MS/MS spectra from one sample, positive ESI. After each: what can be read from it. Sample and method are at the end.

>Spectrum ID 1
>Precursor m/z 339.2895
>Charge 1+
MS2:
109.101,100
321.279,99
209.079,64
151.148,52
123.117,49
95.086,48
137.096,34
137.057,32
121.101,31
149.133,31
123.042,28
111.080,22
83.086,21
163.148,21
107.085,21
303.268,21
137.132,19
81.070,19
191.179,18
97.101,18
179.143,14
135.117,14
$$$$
Ion formula C21H39O3+; adduct and structure open. Eluted at 647 s.
Fragment ions: 321.279 C21H37O2+ (loss of H2O); 303.268 C21H35O+ (loss of 2 H2O); 191.179 C14H23+; 179.143 C12H19O+; 163.148 C12H19+; 151.148 C11H19+; 149.133 C11H17+; 137.132 C10H17+; 137.096 C9H13O+; 135.117 C10H15+; 123.117 C9H15+; 121.101 C9H13+; 111.080 C7H11O+; 109.101 C8H13+; 107.085 C8H11+; 97.101 C7H13+; 95.086 C7H11+; 83.086 C6H11+; 81.070 C6H9+

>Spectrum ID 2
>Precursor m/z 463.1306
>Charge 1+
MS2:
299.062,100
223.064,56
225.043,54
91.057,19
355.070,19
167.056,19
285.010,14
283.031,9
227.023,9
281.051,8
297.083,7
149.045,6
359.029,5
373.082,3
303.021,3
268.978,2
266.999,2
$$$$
Ion formula C23H22F3N2O3S+; adduct and structure open. Eluted at 655 s.
Fragment ions: 359.029 C17H9F2N2O3S+; 299.062 C16H9F2N2O2+; 91.057 C4H11S+

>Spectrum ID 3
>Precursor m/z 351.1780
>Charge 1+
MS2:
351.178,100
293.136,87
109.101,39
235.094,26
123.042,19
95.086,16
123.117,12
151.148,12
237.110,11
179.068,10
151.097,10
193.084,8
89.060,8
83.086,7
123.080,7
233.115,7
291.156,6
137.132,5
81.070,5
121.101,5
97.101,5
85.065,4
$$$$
Likely formula C17H28O6 ([M+Na]+, ion C17H28NaO6+). Eluted at 658 s.
Fragment ions: 351.178 C17H28NaO6+ (precursor); 293.136 C14H22NaO5+ (loss of C3H6O); 291.156 C15H24NaO4+ (loss of C2H4O2); 237.110 C11H18NaO4+; 235.094 C11H16NaO4+; 233.115 C12H18NaO3+; 193.084 C9H14NaO3+; 179.068 C8H12NaO3+; 151.148 C11H19+; 151.097 C6H15O4+; 137.132 C10H17+; 123.117 C9H15+; 121.101 C9H13+; 109.101 C8H13+; 97.101 C7H13+; 95.086 C7H11+; 89.060 C4H9O2+; 85.065 C5H9O+; 83.086 C6H11+; 81.070 C6H9+

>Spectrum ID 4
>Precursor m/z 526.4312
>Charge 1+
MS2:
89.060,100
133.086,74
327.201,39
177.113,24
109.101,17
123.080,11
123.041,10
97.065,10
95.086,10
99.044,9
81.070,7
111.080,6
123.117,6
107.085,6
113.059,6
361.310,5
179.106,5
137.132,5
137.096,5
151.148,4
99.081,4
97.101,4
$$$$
Likely formula C27H56O8 ([M+NH4]+, ion C27H60NO8+). Class: Organooxygen compounds. Eluted at 663 s.
Fragment ions: 327.201 C14H31O8+; 179.106 C11H15O2+; 151.148 C11H19+; 137.132 C10H17+; 137.096 C9H13O+; 123.117 C9H15+; 113.059 C6H9O2+; 111.080 C7H11O+; 109.101 C8H13+; 107.085 C8H11+; 99.081 C6H11O+; 99.044 C5H7O2+; 97.101 C7H13+; 97.065 C6H9O+; 95.086 C7H11+; 81.070 C6H9+
Ranked candidates for C27H56O8 [M+NH4]+: CCCCCCCCCCCCCOCCOCCOCCOCCOCCOCCOCCO 0.19; CCCCCCCCCCCC(C)OCCOCCOCCOCCOCCOCCOCCO (in silico) 0.10; other 0.71

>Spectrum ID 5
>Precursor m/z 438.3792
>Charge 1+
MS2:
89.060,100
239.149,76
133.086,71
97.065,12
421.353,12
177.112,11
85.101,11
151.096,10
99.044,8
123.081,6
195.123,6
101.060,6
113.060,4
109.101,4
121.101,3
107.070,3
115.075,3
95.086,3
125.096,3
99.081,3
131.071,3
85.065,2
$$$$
Likely formula C23H48O6 ([M+NH4]+, ion C23H52NO6+). Class: Organooxygen compounds. Eluted at 664 s.
Fragment ions: 421.353 C23H49O6+ (loss of NH3); 239.149 C10H23O6+; 195.123 C8H19O5+; 151.096 C6H15O4+; 113.060 C6H9O2+; 101.060 C5H9O2+; 99.044 C5H7O2+; 97.065 C6H9O+; 85.101 C6H13+
Ranked candidates for C23H48O6 [M+NH4]+: 2-[2-[2-[2-(2-tridecoxyethoxy)ethoxy]ethoxy]ethoxy]ethanol, CCCCCCCCCCCCCOCCOCCOCCOCCOCCO 0.22; CCCCCCCCCCCC(C)OCCOCCOCCOCCOCCO (in silico) 0.05; other 0.73

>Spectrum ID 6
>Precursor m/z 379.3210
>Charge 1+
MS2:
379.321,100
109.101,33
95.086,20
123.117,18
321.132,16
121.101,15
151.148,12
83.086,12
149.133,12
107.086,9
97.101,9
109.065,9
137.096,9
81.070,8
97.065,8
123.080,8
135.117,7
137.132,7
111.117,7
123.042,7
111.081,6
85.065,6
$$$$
Best ion formula, uncertain: C24H43O3+. Eluted at 666 s.
Fragment ions: 379.321 C24H43O3+ (precursor); 151.148 C11H19+; 149.133 C11H17+; 137.132 C10H17+; 137.096 C9H13O+; 135.117 C10H15+; 123.117 C9H15+; 121.101 C9H13+; 111.117 C8H15+; 111.081 C7H11O+; 109.101 C8H13+; 109.065 C7H9O+; 107.086 C8H11+; 97.101 C7H13+; 97.065 C6H9O+; 95.086 C7H11+; 85.065 C5H9O+; 83.086 C6H11+; 81.070 C6H9+

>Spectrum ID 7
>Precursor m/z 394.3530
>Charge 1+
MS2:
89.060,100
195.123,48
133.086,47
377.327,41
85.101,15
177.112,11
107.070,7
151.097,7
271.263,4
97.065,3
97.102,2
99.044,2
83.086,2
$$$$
Likely formula C21H44O5 ([M+NH4]+, ion C21H48NO5+). Class: Organooxygen compounds. Eluted at 668 s.
Fragment ions: 377.327 C21H45O5+ (loss of NH3); 195.123 C8H19O5+; 151.097 C6H15O4+; 107.070 C4H11O3+; 85.101 C6H13+
Ranked candidates for C21H44O5 [M+NH4]+: 2-[2-[2-(2-tridecoxyethoxy)ethoxy]ethoxy]ethanol, CCCCCCCCCCCCCOCCOCCOCCOCCO 0.13; 2-[2-[2-(2-tridecan-7-yloxyethoxy)ethoxy]ethoxy]ethanol, CCCCCCC(CCCCCC)OCCOCCOCCOCCO 0.06; CCCCCCCCCCCC(C)OCCOCCOCCOCCO (in silico) 0.04; other 0.77

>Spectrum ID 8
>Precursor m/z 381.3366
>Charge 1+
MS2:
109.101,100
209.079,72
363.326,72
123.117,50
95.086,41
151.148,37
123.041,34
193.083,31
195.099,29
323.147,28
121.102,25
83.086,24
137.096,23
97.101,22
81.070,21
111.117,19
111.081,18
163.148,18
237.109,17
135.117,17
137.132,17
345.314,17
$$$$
Ion formula C24H45O3+; adduct and structure open. Eluted at 669 s.
Fragment ions: 363.326 C24H43O2+ (loss of H2O); 345.314 C24H41O+ (loss of 2 H2O); 163.148 C12H19+; 151.148 C11H19+; 137.132 C10H17+; 137.096 C9H13O+; 135.117 C10H15+; 123.117 C9H15+; 121.102 C9H13+; 111.117 C8H15+; 111.081 C7H11O+; 109.101 C8H13+; 97.101 C7H13+; 95.086 C7H11+; 83.086 C6H11+; 81.070 C6H9+

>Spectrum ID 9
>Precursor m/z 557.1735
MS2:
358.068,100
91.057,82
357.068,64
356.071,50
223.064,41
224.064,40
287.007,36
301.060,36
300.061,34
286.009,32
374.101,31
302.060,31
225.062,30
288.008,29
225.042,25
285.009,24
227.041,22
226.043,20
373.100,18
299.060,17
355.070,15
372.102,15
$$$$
No annotation. Eluted at 673 s.

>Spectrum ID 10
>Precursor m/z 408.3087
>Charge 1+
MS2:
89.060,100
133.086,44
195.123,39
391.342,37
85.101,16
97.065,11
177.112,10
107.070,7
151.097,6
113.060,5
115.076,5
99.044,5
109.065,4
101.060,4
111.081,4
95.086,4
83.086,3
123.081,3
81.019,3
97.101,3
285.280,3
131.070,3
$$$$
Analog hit: 3-hydroxyheptadecanoyl alanine | CCCCCCCCCCCCCCC(O)CC(=O)NC(C)C(=O)O | [M+Na]+ | delta +28.0313 | +C2H4. Ion C22H43NNaO4+, neutral C22H43NO4. Treat the relationship as a lead only. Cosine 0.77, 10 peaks. Eluted at 682 s.
Fragment ions: 151.097 C6H15O4+; 115.076 C6H11O2+; 107.070 C4H11O3+; 101.060 C5H9O2+; 97.101 C7H13+; 85.101 C6H13+; 83.086 C6H11+

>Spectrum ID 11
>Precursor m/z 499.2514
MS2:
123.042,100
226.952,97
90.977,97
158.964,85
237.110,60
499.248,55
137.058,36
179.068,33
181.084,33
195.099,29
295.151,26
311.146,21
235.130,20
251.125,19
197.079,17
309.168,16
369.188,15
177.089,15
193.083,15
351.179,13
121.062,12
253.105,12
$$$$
No confident match or formula. Eluted at 717 s.

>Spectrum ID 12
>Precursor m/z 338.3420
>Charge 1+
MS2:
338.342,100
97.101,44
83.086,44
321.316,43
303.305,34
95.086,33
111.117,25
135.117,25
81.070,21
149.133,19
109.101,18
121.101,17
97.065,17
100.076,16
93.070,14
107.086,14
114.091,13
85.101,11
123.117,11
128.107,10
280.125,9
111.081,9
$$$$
Likely formula C22H43NO ([M+H]+, ion C22H44NO+). Class: Fatty Acyls. Eluted at 748 s.
Fragment ions: 338.342 C22H44NO+ (precursor); 321.316 C22H41O+ (loss of NH3); 303.305 C22H39+ (loss of H2O + NH3); 149.133 C11H17+; 135.117 C10H15+; 128.107 C7H14NO+; 123.117 C9H15+; 121.101 C9H13+; 114.091 C6H12NO+; 111.117 C8H15+; 111.081 C7H11O+; 109.101 C8H13+; 107.086 C8H11+; 100.076 C5H10NO+; 97.101 C7H13+; 97.065 C6H9O+; 95.086 C7H11+; 93.070 C7H9+; 85.101 C6H13+; 83.086 C6H11+; 81.070 C6H9+

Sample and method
Organism listed for the study: Coral
Mass spectrometer: Q Exactive
Study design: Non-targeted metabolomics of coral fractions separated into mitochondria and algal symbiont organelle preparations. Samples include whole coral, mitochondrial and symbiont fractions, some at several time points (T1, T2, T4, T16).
Project: Coral Organelles
